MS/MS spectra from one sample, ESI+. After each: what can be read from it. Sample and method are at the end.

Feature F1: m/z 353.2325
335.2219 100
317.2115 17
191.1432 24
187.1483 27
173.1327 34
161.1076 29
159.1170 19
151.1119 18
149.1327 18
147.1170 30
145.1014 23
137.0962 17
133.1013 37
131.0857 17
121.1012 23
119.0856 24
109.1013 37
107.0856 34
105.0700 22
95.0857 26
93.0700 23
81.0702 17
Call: Fragment formulas: 335.2219 C20H31O4+, 109.1013 C8H13+. C20H33O5+; most likely C20H32O5 as [M+H]+. No structure assigned. tR 7.1 min.

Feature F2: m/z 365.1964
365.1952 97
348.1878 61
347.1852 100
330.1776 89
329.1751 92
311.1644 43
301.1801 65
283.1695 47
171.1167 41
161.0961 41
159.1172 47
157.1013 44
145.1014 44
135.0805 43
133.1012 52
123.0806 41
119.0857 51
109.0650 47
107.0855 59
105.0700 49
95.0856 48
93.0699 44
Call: Assigned ions: 347.1852 C20H27O5+, 329.1751 C20H25O4+, 301.1801 C19H25O3+. C20H29O6+; most likely C20H28O6 as [M+H]+. No structure assigned. tR 7.1 min.

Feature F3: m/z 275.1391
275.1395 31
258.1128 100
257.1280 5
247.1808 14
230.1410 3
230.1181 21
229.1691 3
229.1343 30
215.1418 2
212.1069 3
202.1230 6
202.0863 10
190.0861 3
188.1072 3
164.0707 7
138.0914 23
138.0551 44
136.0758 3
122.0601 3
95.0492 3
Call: Assigned ions: 258.1128 C15H16NO3+, 229.1343 C14H17N2O+, 138.0551 C7H8NO2+. C15H19N2O3+; most likely C15H18N2O3 as [M+H]+. No structure assigned. tR 7.1 min.

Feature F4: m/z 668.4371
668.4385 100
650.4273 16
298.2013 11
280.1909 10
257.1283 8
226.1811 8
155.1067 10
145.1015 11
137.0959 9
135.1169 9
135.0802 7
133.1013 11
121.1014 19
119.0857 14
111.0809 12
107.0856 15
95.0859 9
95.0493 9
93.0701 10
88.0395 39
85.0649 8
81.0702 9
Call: Fragments: 650.4273 C36H60NO9+, 88.0395 C3H6NO2+. The ion is C36H62NO10+. tR 7.2 min.

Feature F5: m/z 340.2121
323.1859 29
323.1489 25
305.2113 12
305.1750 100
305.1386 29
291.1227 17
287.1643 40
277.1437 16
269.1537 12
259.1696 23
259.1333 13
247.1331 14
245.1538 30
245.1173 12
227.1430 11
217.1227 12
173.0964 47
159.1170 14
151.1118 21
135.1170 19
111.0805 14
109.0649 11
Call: Assigned ions: 305.1750 C18H25O4+, 173.0964 C12H13O+. C18H30NO5+; most likely C18H26O5 as [M+NH4]+. No structure assigned. tR 7.2 min.

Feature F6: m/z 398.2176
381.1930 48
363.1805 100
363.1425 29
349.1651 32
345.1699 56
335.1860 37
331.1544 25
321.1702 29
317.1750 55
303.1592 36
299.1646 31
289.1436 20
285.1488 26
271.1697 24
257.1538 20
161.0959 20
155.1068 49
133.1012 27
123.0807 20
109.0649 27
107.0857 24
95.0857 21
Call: Fragment formulas: 363.1805 C20H27O6+, 345.1699 C20H25O5+, 335.1860 C19H27O5+, 317.1750 C19H25O4+, 303.1592 C18H23O4+, 155.1068 C9H15O2+. C20H32NO7+; most likely C20H28O7 as [M+NH4]+. No structure assigned. tR 7.2 min.

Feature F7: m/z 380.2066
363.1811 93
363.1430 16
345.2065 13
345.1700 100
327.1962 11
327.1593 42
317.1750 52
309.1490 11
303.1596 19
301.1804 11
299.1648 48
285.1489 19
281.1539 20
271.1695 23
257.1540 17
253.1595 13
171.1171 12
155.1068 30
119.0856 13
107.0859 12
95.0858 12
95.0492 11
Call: Peaks explained: 363.1811 C20H27O6+, 345.1700 C20H25O5+, 317.1750 C19H25O4+. C20H30NO6+; most likely C20H26O6 as [M+NH4]+. No structure assigned. tR 7.2 min.

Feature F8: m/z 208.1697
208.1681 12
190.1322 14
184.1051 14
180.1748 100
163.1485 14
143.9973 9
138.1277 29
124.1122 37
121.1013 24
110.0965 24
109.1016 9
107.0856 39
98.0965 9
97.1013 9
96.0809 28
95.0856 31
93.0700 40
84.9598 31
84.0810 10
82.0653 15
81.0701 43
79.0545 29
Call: Peaks explained: 180.1748 C12H22N+, 107.0856 C8H11+, 93.0700 C7H9+, 81.0701 C6H9+. The ion is C13H22NO+. tR 7.2 min.
Candidates for C13H23NO2 [M+H-H2O]+, with the chance of each: 12-cyanododecanoic acid, N#CCCCCCCCCCCCC(=O)O: 18%; none of these: 82%

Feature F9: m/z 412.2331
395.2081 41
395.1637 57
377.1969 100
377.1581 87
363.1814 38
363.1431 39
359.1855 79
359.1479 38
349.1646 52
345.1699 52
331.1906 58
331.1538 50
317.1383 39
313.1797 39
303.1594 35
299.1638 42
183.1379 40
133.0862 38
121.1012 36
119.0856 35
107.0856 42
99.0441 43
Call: C21H34NO7+; most likely C21H30O7 as [M+NH4]+. No structure assigned. tR 7.2 min.

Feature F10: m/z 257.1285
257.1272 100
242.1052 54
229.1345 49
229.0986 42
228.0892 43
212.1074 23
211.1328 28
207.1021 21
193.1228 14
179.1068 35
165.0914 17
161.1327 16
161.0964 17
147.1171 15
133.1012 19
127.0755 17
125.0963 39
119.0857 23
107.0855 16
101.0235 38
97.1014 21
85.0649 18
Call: Fragment formulas: 229.1345 C14H17N2O+, 179.1068 C11H15O2+, 125.0963 C8H13O+, 119.0857 C9H11+. The ion is C15H17N2O2+. tR 7.2 min.

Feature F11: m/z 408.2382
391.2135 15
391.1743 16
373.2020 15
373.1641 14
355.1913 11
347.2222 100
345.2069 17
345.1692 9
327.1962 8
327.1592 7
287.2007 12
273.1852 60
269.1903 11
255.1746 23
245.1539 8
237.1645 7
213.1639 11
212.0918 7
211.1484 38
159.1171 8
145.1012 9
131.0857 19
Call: Fragment formulas: 347.2222 C21H31O4+, 273.1852 C18H25O2+, 211.1484 C16H19+. C22H34NO6+; most likely C22H30O6 as [M+NH4]+. No structure assigned. tR 7.2 min.

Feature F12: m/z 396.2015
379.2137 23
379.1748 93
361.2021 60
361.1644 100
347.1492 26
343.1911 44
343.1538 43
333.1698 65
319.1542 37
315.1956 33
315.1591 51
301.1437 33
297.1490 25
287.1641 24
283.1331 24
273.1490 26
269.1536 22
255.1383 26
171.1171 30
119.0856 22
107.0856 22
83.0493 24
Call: Assigned ions: 379.1748 C20H27O7+, 361.1644 C20H25O6+, 333.1698 C19H25O5+, 315.1591 C19H23O4+. C20H30NO7+; most likely C20H26O7 as [M+NH4]+. No structure assigned. tR 7.2 min.

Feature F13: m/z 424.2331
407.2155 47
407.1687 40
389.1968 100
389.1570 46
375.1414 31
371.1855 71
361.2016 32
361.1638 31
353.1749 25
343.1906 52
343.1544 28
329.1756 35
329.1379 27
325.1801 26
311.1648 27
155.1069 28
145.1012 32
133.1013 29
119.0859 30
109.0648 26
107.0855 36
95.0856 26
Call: C22H34NO7+; most likely C22H30O7 as [M+NH4]+. No structure assigned. tR 7.3 min.

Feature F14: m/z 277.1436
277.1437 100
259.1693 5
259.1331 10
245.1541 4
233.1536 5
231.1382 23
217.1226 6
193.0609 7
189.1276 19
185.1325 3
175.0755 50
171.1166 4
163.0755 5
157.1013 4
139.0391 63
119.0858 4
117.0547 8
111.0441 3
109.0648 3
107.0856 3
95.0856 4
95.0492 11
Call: Main product ions: 231.1382 C15H19O2+, 175.0755 C11H11O2+, 139.0391 C7H7O3+. The ion is C16H21O4+. tR 7.3 min.

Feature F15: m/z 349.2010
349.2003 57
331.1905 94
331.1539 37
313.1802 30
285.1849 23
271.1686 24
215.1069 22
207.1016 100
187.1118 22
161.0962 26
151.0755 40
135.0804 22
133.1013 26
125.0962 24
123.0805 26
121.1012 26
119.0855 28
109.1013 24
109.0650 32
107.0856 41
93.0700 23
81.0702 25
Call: Fragment formulas: 331.1905 C20H27O4+, 207.1016 C12H15O3+, 107.0856 C8H11+. The ion is C20H29O5+. tR 7.3 min.

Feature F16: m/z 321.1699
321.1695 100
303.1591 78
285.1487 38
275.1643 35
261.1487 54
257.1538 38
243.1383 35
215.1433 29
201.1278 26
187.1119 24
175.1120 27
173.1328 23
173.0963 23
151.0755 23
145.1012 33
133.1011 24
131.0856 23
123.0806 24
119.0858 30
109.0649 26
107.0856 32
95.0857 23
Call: Assigned ions: 303.1591 C18H23O4+, 285.1487 C18H21O3+, 275.1643 C17H23O3+, 261.1487 C16H21O3+, 257.1538 C17H21O2+, 243.1383 C16H19O2+. C18H25O5+; most likely C18H24O5 as [M+H]+. No structure assigned. tR 7.3 min.

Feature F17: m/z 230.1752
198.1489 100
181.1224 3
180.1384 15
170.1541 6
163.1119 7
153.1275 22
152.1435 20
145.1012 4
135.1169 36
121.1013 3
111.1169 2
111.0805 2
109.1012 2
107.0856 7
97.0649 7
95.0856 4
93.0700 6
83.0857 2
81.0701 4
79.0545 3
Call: Assigned ions: 198.1489 C11H20NO2+, 135.1169 C10H15+. C12H24NO3+; most likely C12H23NO3 as [M+H]+. No structure assigned. Likely class: Fatty Acyls. tR 7.3 min.

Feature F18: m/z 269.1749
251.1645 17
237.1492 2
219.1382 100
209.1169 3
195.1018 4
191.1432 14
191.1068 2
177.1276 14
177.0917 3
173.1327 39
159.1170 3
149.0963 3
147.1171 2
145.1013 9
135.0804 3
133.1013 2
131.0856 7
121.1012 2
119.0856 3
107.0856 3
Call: Main product ions: 219.1382 C14H19O2+, 173.1327 C13H17+. C15H25O4+; most likely C15H24O4 as [M+H]+. No structure assigned. tR 7.3 min.

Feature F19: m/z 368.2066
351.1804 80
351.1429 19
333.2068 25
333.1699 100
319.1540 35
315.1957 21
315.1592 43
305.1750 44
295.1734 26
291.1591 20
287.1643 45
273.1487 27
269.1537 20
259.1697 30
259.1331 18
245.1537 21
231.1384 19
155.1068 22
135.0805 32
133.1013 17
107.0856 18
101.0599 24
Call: Assigned ions: 351.1804 C19H27O6+, 333.1699 C19H25O5+. C19H30NO6+; most likely C19H26O6 as [M+NH4]+. No structure assigned. tR 7.3 min.

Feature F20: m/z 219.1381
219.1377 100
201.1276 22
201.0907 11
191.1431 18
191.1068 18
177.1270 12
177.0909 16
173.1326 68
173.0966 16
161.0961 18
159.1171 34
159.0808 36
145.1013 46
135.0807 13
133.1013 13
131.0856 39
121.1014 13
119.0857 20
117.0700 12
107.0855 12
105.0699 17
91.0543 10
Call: Fragment formulas: 173.1326 C13H17+, 159.0808 C11H11O+, 131.0856 C10H11+. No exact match. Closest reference: parthenolide, C=C1C(=O)OC2C1CCC(C)=CCCC1(C)OC21 ([M+H-H2O]+ 231.1380), shifted by -12.0000 (-C). That gives C14H19O2+. The scaffold is a hypothesis. Possibly an in-source product of F18. tR 7.3 min.

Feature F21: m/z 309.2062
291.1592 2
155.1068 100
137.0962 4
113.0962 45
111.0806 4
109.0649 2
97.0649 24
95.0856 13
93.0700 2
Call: Assigned ions: 155.1068 C9H15O2+, 113.0962 C7H13O+. The ion is C18H29O4+. Likely class: Organooxygen compounds. tR 7.3 min.

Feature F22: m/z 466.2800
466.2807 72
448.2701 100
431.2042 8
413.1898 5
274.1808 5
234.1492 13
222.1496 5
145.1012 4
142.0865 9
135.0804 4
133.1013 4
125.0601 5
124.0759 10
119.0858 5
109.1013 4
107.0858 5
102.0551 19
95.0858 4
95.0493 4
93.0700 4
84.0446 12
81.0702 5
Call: The ion is C25H40NO7+. tR 7.3 min.

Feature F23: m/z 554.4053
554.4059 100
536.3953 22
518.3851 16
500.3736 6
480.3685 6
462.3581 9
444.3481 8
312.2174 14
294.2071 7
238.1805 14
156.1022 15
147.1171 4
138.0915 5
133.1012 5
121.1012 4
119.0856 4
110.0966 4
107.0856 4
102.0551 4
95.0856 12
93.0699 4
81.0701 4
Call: Fragments: 536.3953 C31H54NO6+, 518.3851 C31H52NO5+, 312.2174 C17H30NO4+, 238.1805 C14H24NO2+, 156.1022 C8H14NO2+, 95.0856 C7H11+. C31H56NO7+; most likely C31H55NO7 as [M+H]+. No structure assigned. tR 7.3 min.

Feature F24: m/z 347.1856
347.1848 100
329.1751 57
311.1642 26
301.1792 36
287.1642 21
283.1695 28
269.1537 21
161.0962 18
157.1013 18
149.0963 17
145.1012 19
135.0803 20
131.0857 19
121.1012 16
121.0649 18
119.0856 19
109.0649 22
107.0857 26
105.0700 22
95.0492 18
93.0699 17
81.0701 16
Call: Main product ions: 329.1751 C20H25O4+, 311.1642 C20H23O3+, 301.1792 C19H25O3+, 283.1695 C19H23O2+, 109.0649 C7H9O+, 107.0857 C8H11+. The ion is C20H27O5+. tR 7.4 min.

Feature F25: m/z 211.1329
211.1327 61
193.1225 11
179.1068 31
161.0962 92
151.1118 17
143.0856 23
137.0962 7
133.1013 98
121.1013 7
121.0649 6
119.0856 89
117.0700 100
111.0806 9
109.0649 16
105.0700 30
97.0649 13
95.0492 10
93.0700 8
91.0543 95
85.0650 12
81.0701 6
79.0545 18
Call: Main product ions: 179.1068 C11H15O2+, 161.0962 C11H13O+, 119.0856 C9H11+, 117.0700 C9H9+, 105.0700 C8H9+, 91.0543 C7H7+. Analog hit: Methyl jasmonate | CCC=CCC1C(=O)CCC1CC(=O)OC | [M+H]+ | delta -14.0157 | -CH2. Likely C12H18O3, observed as [M+H]+. Treat the relationship as a lead only. tR 7.4 min.

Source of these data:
Source given for the study: Ocean Environmental Samples
MS platform: Q Exactive
Study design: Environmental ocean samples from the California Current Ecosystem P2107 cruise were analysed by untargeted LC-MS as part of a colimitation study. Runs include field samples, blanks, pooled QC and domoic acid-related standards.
Method: Q Exactive
Title: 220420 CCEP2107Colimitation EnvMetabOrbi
